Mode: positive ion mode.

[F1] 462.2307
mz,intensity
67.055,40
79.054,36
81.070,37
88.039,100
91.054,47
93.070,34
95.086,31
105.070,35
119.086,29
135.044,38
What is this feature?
C25H36NO5S+ fits the precursor and fragments; [M+H]+ of C25H35NO5S. Structure not assigned. Eluted at 267 s.
Annotated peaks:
67.055 = C5H7+
79.054 = C6H7+
81.070 = C6H9+
88.039 = C3H6NO2+
91.054 = C7H7+
93.070 = C7H9+
95.086 = C7H11+
105.070 = C8H9+
119.086 = C9H11+
135.044 = C8H7O2+

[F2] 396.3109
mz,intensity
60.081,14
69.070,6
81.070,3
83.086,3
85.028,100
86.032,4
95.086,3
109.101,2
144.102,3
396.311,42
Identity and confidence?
Ion formula C23H42NO4+; adduct and structure open. Class: Fatty Acyls. Eluted at 290 s.
Annotated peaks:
60.081 = C3H10N+
69.070 = C5H9+
85.028 = C4H5O2+
396.311 = C23H42NO4+ (precursor)

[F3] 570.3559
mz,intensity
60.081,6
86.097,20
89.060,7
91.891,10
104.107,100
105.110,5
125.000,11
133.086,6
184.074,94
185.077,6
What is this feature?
Likely formula C30H52NO7P ([M+H]+, ion C30H53NO7P+). Class: Glycerophospholipids. Eluted at 314 s.
Annotated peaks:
60.081 = C3H10N+
86.097 = C5H12N+
104.107 = C5H14NO+
125.000 = C2H6O4P+
184.074 = C5H15NO4P+

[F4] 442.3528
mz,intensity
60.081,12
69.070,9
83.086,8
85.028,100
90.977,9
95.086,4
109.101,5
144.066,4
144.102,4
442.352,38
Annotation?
Lipid: CAR 18:1;O (C25H47NO5, [M+H]+). Eluted at 273 s.
Annotated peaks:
60.081 = C3H10N+
69.070 = C5H9+
83.086 = C6H11+
85.028 = C4H5O2+
109.101 = C8H13+
144.066 = C6H10NO3+
144.102 = C7H14NO2+
442.352 = C25H48NO5+ (precursor)

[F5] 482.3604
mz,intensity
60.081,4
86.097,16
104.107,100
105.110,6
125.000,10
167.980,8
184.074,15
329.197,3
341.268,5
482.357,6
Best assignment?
[M+H]+ of LPC O-16:0, C24H52NO6P; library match, given at the level the spectrum supports. Branching and the place of the chain on the backbone are not determined. Class: ether lysophosphatidylcholine. Eluted at 326 s.
Annotated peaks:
60.081 = C3H10N+
86.097 = C5H12N+
104.107 = C5H14NO+
125.000 = C2H6O4P+
184.074 = C5H15NO4P+
482.357 = C24H53NO6P+ (precursor)

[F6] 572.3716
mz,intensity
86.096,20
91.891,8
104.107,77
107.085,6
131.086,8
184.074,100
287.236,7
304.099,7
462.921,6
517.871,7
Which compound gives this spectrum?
LPC 22:4, C30H54NO7P, [M+H]+; lysophosphatidylcholine by its class-specific fragments. Eluted at 330 s.
Annotated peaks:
86.096 = C5H12N+
104.107 = C5H14NO+
107.085 = C8H11+
131.086 = C10H11+
184.074 = C5H15NO4P+
287.236 = C20H31O+

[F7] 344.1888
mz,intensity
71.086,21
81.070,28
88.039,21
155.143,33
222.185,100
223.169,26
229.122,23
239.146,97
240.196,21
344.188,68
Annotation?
Likely formula C17H29NO4S ([M+H]+, ion C17H30NO4S+). Class: Carboxylic acids and derivatives. Eluted at 249 s.
Annotated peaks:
71.086 = C5H11+
81.070 = C6H9+
88.039 = C3H6NO2+
155.143 = C10H19O+
222.185 = C14H24NO+
223.169 = C14H23O2+
229.122 = C15H17O2+
239.146 = C14H23OS+
240.196 = C14H26NO2+
344.188 = C17H30NO4S+ (precursor)

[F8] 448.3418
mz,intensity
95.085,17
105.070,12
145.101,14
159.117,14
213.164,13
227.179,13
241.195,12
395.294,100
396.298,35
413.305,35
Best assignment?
Likely formula C27H42O4 ([M+NH4]+, ion C27H46NO4+). Class: Steroids and steroid derivatives. Eluted at 265 s.
Annotated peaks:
95.085 = C7H11+
105.070 = C8H9+
145.101 = C11H13+
159.117 = C12H15+
213.164 = C16H21+
227.179 = C17H23+
241.195 = C18H25+
395.294 = C27H39O2+ (loss of 2 H2O + NH3)
413.305 = C27H41O3+ (loss of H2O + NH3)

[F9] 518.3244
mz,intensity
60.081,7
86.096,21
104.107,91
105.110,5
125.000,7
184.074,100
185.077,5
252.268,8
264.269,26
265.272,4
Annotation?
Lipid: LPC 18:3 (C26H48NO7P, [M+H]+). Eluted at 292 s.
Annotated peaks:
60.081 = C3H10N+
86.096 = C5H12N+
104.107 = C5H14NO+
125.000 = C2H6O4P+
184.074 = C5H15NO4P+
252.268 = C17H34N+
264.269 = C18H34N+

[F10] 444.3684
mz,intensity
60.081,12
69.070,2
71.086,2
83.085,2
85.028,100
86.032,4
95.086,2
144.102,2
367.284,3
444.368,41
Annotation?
Lipid: CAR 18:0;O (C25H49NO5, [M+H]+). Eluted at 285 s.
Annotated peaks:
60.081 = C3H10N+
85.028 = C4H5O2+
444.368 = C25H50NO5+ (precursor)

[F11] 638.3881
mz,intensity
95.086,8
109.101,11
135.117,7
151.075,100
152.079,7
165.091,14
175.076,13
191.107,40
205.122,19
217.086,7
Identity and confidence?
Likely formula C34H52O10 ([M+NH4]+, ion C34H56NO10+). Class: Prenol lipids. Eluted at 287 s.
Annotated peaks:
95.086 = C7H11+
109.101 = C8H13+
135.117 = C10H15+
151.075 = C9H11O2+
165.091 = C10H13O2+
175.076 = C11H11O2+
191.107 = C12H15O2+
205.122 = C13H17O2+
217.086 = C13H13O3+

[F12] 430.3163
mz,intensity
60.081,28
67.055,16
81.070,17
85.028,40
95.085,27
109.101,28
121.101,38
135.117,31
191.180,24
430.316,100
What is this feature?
CAR 16:1;O2, C23H43NO6, [M+H]+; acylcarnitine by its class-specific fragments. Eluted at 246 s.
Annotated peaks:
60.081 = C3H10N+
67.055 = C5H7+
81.070 = C6H9+
85.028 = C4H5O2+
95.085 = C7H11+
109.101 = C8H13+
121.101 = C9H13+
135.117 = C10H15+
191.180 = C14H23+
430.316 = C23H44NO6+ (precursor)

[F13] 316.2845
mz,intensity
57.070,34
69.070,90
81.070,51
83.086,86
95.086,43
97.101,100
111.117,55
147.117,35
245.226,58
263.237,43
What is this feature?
Ion formula C18H38NO3+; adduct and structure open. Eluted at 337 s.
Annotated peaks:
57.070 = C4H9+
69.070 = C5H9+
81.070 = C6H9+
83.086 = C6H11+
95.086 = C7H11+
97.101 = C7H13+
111.117 = C8H15+
147.117 = C11H15+
245.226 = C18H29+ (loss of H9NO3)
263.237 = C18H31O+ (loss of 2 H2O + NH3)
Chance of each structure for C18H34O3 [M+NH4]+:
FA 18:1+1O, CCCCCCCCC1OC1CCCCCCCC(=O)O 24%
something else 76%

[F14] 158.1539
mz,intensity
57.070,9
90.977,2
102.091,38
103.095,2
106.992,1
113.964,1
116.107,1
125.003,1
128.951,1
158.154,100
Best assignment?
Likely formula C9H19NO ([M+H]+, ion C9H20NO+). Eluted at 245 s.
Annotated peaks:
57.070 = C4H9+
102.091 = C5H12NO+ (loss of C4H8)
158.154 = C9H20NO+ (precursor)

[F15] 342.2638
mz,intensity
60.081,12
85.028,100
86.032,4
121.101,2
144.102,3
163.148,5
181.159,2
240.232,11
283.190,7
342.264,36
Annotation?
Level 3: CAR 12:1 | C19H35NO4 | [M+H]+. Eluted at 254 s.
Annotated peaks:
60.081 = C3H10N+
85.028 = C4H5O2+
163.148 = C12H19+
240.232 = C15H30NO+
283.190 = C16H27O4+ (loss of C3H9N)
342.264 = C19H36NO4+ (precursor)

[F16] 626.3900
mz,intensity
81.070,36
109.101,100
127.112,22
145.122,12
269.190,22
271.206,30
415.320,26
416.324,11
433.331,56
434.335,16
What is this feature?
Likely formula C33H52O10 ([M+NH4]+, ion C33H56NO10+). Class: Steroids and steroid derivatives. Eluted at 260 s.
Annotated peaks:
81.070 = C6H9+
109.101 = C8H13+
127.112 = C8H15O+
145.122 = C8H17O2+
269.190 = C19H25O+
271.206 = C19H27O+
415.320 = C27H43O3+
433.331 = C27H45O4+

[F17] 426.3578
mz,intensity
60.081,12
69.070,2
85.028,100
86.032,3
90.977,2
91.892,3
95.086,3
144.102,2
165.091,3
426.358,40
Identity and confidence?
CAR 18:1, C25H47NO4, [M+H]+; acylcarnitine by its class-specific fragments. Eluted at 330 s.
Annotated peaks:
60.081 = C3H10N+
85.028 = C4H5O2+
426.358 = C25H48NO4+ (precursor)

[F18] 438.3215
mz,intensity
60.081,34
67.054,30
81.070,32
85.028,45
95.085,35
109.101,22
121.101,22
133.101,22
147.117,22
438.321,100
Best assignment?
Lipid: CAR 18:3;O (C25H43NO5, [M+H]+). Eluted at 285 s.
Annotated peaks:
60.081 = C3H10N+
67.054 = C5H7+
81.070 = C6H9+
85.028 = C4H5O2+
95.085 = C7H11+
109.101 = C8H13+
121.101 = C9H13+
133.101 = C10H13+
147.117 = C11H15+
438.321 = C25H44NO5+ (precursor)

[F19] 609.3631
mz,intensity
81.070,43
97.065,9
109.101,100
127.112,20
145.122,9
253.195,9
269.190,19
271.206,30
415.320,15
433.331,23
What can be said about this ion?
Ion formula C33H53O10+; adduct and structure open. Class: Steroids and steroid derivatives. Eluted at 260 s.
Annotated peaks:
81.070 = C6H9+
97.065 = C6H9O+
109.101 = C8H13+
127.112 = C8H15O+
145.122 = C8H17O2+
253.195 = C19H25+
269.190 = C19H25O+
271.206 = C19H27O+
415.320 = C27H43O3+
433.331 = C27H45O4+

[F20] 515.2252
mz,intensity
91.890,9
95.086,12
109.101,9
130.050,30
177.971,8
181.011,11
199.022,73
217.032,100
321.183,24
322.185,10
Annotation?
Ion formula C26H36NaO9+; adduct and structure open. Eluted at 270 s.
Annotated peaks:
95.086 = C7H11+
109.101 = C8H13+
181.011 = C6H6NaO5+
199.022 = C6H8NaO6+
217.032 = C6H10NaO7+
321.183 = C20H26NaO2+

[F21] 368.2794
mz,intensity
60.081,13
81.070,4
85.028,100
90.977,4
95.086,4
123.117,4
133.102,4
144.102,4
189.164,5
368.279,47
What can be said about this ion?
Ion formula C21H38NO4+; adduct and structure open. Class: Fatty Acyls. Eluted at 268 s.
Annotated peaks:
60.081 = C3H10N+
85.028 = C4H5O2+
95.086 = C7H11+
144.102 = C7H14NO2+
189.164 = C14H21+
368.279 = C21H38NO4+ (precursor)

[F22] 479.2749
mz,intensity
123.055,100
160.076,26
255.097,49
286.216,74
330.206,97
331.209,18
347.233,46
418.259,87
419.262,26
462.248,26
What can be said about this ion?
Ion formula C25H39N2O7+; adduct and structure open. Eluted at 244 s.
Annotated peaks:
123.055 = C6H7N2O+
160.076 = C10H10NO+
255.097 = C11H15N2O5+
286.216 = C19H28NO+
330.206 = C20H28NO3+
347.233 = C20H31N2O3+
418.259 = C24H36NO5+ (loss of CH3NO2)
462.248 = C25H36NO7+ (loss of NH3)

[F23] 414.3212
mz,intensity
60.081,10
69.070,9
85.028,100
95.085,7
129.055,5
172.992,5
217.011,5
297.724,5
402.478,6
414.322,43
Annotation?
Fragments are those of a acylcarnitine. Mass fits CAR 16:1;O, C23H43NO5, as [M+H]+. Eluted at 253 s.
Annotated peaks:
60.081 = C3H10N+
69.070 = C5H9+
85.028 = C4H5O2+
95.085 = C7H11+
129.055 = C6H9O3+
414.322 = C23H44NO5+ (precursor)

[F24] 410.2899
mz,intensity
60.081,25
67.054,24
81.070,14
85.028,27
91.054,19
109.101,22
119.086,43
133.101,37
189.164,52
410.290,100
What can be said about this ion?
[M+H]+ of CAR 16:3;O, C23H39NO5 (rule-based lipid annotation). Eluted at 267 s.
Annotated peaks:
60.081 = C3H10N+
67.054 = C5H7+
81.070 = C6H9+
85.028 = C4H5O2+
91.054 = C7H7+
109.101 = C8H13+
119.086 = C9H11+
133.101 = C10H13+
189.164 = C14H21+
410.290 = C23H40NO5+ (precursor)

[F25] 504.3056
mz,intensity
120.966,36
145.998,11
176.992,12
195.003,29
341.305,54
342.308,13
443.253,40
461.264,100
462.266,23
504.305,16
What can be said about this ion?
Level 3: C23H48NO7P | [M+Na]+ | LPE 18:0 or isomer. (lysophosphatidylethanolamine). Eluted at 346 s.
Annotated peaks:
145.998 = C2H6NNaO3P+
176.992 = C3H7NaO5P+
195.003 = C3H9NaO6P+
341.305 = C21H41O3+
443.253 = C21H41NaO6P+ (loss of C2H7NO)
461.264 = C21H43NaO7P+ (loss of C2H5N)
504.305 = C23H48NNaO7P+ (precursor)

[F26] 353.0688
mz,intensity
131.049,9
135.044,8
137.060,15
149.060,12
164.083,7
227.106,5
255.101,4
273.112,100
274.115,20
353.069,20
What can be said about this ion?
Likely formula C16H16O7S ([M+H]+, ion C16H17O7S+). Class: Stilbenes. Eluted at 252 s.
Annotated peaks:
131.049 = C9H7O+
135.044 = C8H7O2+
137.060 = C8H9O2+
149.060 = C9H9O2+
227.106 = C15H15O2+
255.101 = C16H15O3+ (loss of H2O4S)
273.112 = C16H17O4+ (loss of SO3)
353.069 = C16H17O7S+ (precursor)

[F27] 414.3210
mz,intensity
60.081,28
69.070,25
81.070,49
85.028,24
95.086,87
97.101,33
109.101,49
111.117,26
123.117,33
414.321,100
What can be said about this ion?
Ion formula C23H44NO5+; adduct and structure open. Eluted at 283 s.
Annotated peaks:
60.081 = C3H10N+
69.070 = C5H9+
81.070 = C6H9+
85.028 = C4H5O2+
95.086 = C7H11+
97.101 = C7H13+
109.101 = C8H13+
111.117 = C8H15+
123.117 = C9H15+
414.321 = C23H44NO5+ (precursor)

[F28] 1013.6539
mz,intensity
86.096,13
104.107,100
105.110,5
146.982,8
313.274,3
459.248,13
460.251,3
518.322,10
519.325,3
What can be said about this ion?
Ion formula C48H100N2NaO14P2+; adduct and structure open. Class: Glycerophospholipids. Eluted at 318 s.
Annotated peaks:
86.096 = C5H12N+
104.107 = C5H14NO+
146.982 = C2H5NaO4P+

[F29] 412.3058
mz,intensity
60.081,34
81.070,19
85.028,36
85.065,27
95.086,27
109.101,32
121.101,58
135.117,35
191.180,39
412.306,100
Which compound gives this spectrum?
Fragments are those of a acylcarnitine. Mass fits CAR 16:2;O, C23H41NO5, as [M+H]+. Eluted at 272 s.
Annotated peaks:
60.081 = C3H10N+
81.070 = C6H9+
85.028 = C4H5O2+
85.065 = C5H9O+
95.086 = C7H11+
109.101 = C8H13+
121.101 = C9H13+
135.117 = C10H15+
191.180 = C14H23+
412.306 = C23H42NO5+ (precursor)

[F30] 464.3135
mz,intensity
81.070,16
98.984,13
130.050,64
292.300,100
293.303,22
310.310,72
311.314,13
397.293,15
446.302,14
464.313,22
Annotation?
[M+H]+ of C23H46NO6P. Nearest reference: LPE O-18:2; the fit is partial. Compound class: ether lysophosphatidylethanolamine. Eluted at 332 s.
Annotated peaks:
81.070 = C6H9+
98.984 = H4O4P+
292.300 = C20H38N+
310.310 = C20H40NO+
446.302 = C23H45NO5P+ (loss of H2O)
464.313 = C23H47NO6P+ (precursor)

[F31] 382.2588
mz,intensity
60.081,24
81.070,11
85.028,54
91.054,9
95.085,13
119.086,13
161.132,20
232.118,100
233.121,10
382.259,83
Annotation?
Fragments are those of a acylcarnitine. Mass fits CAR 14:3;O, C21H35NO5, as [M+H]+. Eluted at 241 s.
Annotated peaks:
60.081 = C3H10N+
81.070 = C6H9+
85.028 = C4H5O2+
91.054 = C7H7+
95.085 = C7H11+
119.086 = C9H11+
161.132 = C12H17+
232.118 = C10H18NO5+
382.259 = C21H36NO5+ (precursor)

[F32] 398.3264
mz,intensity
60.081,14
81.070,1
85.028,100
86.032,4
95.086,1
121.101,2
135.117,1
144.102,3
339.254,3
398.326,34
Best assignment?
Ion formula C23H44NO4+; adduct and structure open. Eluted at 305 s.
Annotated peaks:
60.081 = C3H10N+
85.028 = C4H5O2+
398.326 = C23H44NO4+ (precursor)

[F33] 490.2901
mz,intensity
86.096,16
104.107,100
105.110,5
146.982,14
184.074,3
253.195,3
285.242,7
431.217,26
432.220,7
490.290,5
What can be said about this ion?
LPC 14:0, C22H46NO7P, [M+Na]+ (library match). Eluted at 289 s.
Annotated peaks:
86.096 = C5H12N+
104.107 = C5H14NO+
146.982 = C2H5NaO4P+
285.242 = C17H33O3+
431.217 = C19H37NaO7P+ (loss of C3H9N)
490.290 = C22H46NNaO7P+ (precursor)

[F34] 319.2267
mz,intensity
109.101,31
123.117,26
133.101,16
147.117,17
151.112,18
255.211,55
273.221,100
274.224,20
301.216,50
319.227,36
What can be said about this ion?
Likely formula C20H30O3 ([M+H]+, ion C20H31O3+). Class: Prenol lipids. Eluted at 243 s.
Annotated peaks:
109.101 = C8H13+
123.117 = C9H15+
133.101 = C10H13+
147.117 = C11H15+
151.112 = C10H15O+
255.211 = C19H27+ (loss of CH2O2 + H2O)
273.221 = C19H29O+ (loss of CH2O2)
301.216 = C20H29O2+ (loss of H2O)
319.227 = C20H31O3+ (precursor)
Chance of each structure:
Isosteviol, CC12CCC3C(CCC4C(C)(C(=O)O)CCCC34C)(CC1=O)C2 as [M+H]+ 12%
Steviol, C=C1CC23CCC4C(C)(C(=O)O)CCCC4(C)C2CCC1(O)C3 as [M+H]+ 9%
C=C1CCC2C(C)(C(=O)O)CCCC2(C)C1CCC(=CCO)CO as [M+H-H2O]+ 7%
CC(C)C1=CC2(O)CCC3C(C)(C)CCCC34C(=O)OC24CC1 as [M+H]+ 5%
something else 67%

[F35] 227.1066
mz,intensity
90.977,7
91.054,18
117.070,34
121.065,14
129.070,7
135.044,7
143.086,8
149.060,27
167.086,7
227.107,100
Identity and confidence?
Ion formula C15H15O2+; adduct and structure open. Eluted at 253 s.
Annotated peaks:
91.054 = C7H7+
117.070 = C9H9+
121.065 = C8H9O+
129.070 = C10H9+ (loss of C5H6O2)
135.044 = C8H7O2+ (loss of C7H8)
143.086 = C11H11+ (loss of C4H4O2)
149.060 = C9H9O2+ (loss of C6H6)
167.086 = C13H11+ (loss of C2H4O2)
227.107 = C15H15O2+ (precursor)

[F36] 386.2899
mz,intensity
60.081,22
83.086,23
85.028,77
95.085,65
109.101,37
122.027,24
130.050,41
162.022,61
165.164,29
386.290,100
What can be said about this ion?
acylcarnitine; CAR 14:1;O; C21H39NO5; [M+H]+. Only the carbons, unsaturation and extra oxygens of the chain are known. Eluted at 256 s.
Annotated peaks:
60.081 = C3H10N+
83.086 = C6H11+
85.028 = C4H5O2+
95.085 = C7H11+
109.101 = C8H13+
130.050 = C5H8NO3+
165.164 = C12H21+
386.290 = C21H40NO5+ (precursor)

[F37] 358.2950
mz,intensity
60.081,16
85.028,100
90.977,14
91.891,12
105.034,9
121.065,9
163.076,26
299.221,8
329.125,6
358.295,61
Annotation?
Fragments are those of a acylcarnitine. Mass fits CAR 13:0, C20H39NO4, as [M+H]+. Eluted at 283 s.
Annotated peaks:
60.081 = C3H10N+
85.028 = C4H5O2+
105.034 = C7H5O+
121.065 = C8H9O+
163.076 = C10H11O2+
299.221 = C17H31O4+ (loss of C3H9N)
358.295 = C20H40NO4+ (precursor)

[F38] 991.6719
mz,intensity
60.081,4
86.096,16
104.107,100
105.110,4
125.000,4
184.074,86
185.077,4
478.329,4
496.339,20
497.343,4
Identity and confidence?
Ion formula C48H101N2O14P2+; adduct and structure open. Class: Glycerophospholipids. Eluted at 318 s.
Annotated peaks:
60.081 = C3H10N+
86.096 = C5H12N+
104.107 = C5H14NO+
184.074 = C5H15NO4P+
478.329 = C24H49NO6P+
496.339 = C24H51NO7P+

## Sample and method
Sample origin: Mus sp.
Instrument: Q Exactive
Material: large intestine lumen contents
Project: Mice GI lumen contents
